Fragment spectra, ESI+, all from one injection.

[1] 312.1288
strong (>30%): 85.029 [C4H5O2+] 87.008 [C3H3O3+] 97.029 [C5H5O2+] 105.018 [C3H5O4+] 127.039 [C6H7O3+ (C5H15NO6 lost)] 145.050 [C6H9O4+ (C5H13NO5 lost)]
medium (5-30%): 81.034 [C5H5O+] 99.044 [C5H7O2+] 107.049 [C7H7O+] 109.029 [C6H5O2+] 117.091 [C6H13O2+ (C5H9NO7 lost)] 135.081 [C9H11O+ (C2H11NO8 lost)] 135.102 [C6H15O3+ (C5H7NO6 lost)] 151.037 159.029 [C6H7O5+ (C5H15NO4 lost)] 165.057 180.088 231.050 [C9H11O7+ (C2H11NO2 lost)]
Call: C11H22NO9+; most likely C11H18O9 as [M+NH4]+. No structure assigned. Retention 35 s.
Ranked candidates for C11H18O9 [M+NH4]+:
CCOC1OC(COC(=O)CC(=O)O)C(O)C(O)C1O (in silico), p=0.19
not listed, p=0.81

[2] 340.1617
strong (>30%): 143.070 [C7H11O3+ (C6H15NO6 lost)] 161.081 [C7H13O4+ (C6H13NO5 lost)]
medium (5-30%): 85.029 125.060 [C7H9O2+] 144.074 162.085
weak (<5%): 97.066 115.077 127.039 [C6H7O3+] 145.051 180.090
Call: Level 3: related to the [M+H]+ ion of Glycan Chitobiose, NC1C(OC2C(CO)OC(O)C(N)C2O)OC(CO)C(O)C1O, with +CH -N (-0.9952 Da). Formula C13H25NO9, [M+H]+. The scaffold is a hypothesis. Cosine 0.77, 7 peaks. Retention 78 s.

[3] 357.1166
strong (>30%): 177.055 [C10H9O3+ (C6H12O6 lost)] 195.064
medium (5-30%): 145.029 [C9H5O2+] 178.050 178.059
weak (<5%): 117.033 146.032 150.055 196.066 357.115 [precursor]
Call: C16H21O9+; most likely C16H20O9 as [M+H]+. No structure assigned. Likely class: Cinnamic acids and derivatives. Retention 113 s.
Ranked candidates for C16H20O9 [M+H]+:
Feruloyl Hexoside, COc1cc(C=CC(=O)OC2OC(CO)C(O)C(O)C2O)ccc1O, p=0.20
HY-N2723, COc1cc(C=CC(=O)OCC2OC(O)C(O)C(O)C2O)ccc1O, p=0.08
not listed, p=0.72

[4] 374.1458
strong (>30%): 177.055 [C10H9O3+ (C6H15NO6 lost)] 178.050 [C9H8NO3+ (C7H16O6 lost)]
medium (5-30%): 145.028 [C9H5O2+] 150.055 [C8H8NO2+] 179.053 195.065 [C10H11O4+ (C6H13NO5 lost)] 196.060 [C9H10NO4+ (C7H14O5 lost)]
weak (<5%): 85.028 147.044 166.050 [C8H8NO3+] 194.045
Call: The ion is C16H24NO9+. Retention 114 s.

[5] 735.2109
strong (>30%): 379.100 [C16H20NaO9+] 380.096 [C14H20O12+•]
medium (5-30%): 185.042 [C6H10NaO5+] 218.042 381.099
weak (<5%): 217.047
Call: The ion is C32H40NaO18+. Retention 115 s.
Ranked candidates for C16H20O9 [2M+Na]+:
Feruloyl Hexoside, COc1cc(C=CC(=O)OC2OC(CO)C(O)C(O)C2O)ccc1O, p=0.25
COc1cc(C=CC(=O)O)ccc1OC1OC(CO)C(O)C(O)C1O, p=0.06
COc1ccc(C=CC(=O)O)c(OC2OC(CO)C(O)C(O)C2O)c1, p=0.05
not listed, p=0.64

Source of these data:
Source: Zea mays
Mass spectrometer: Q-Exactive
Preparation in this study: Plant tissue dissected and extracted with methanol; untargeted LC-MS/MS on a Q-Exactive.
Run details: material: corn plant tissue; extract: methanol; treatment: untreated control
Project: Corn-Bacillus Interaction V
Repository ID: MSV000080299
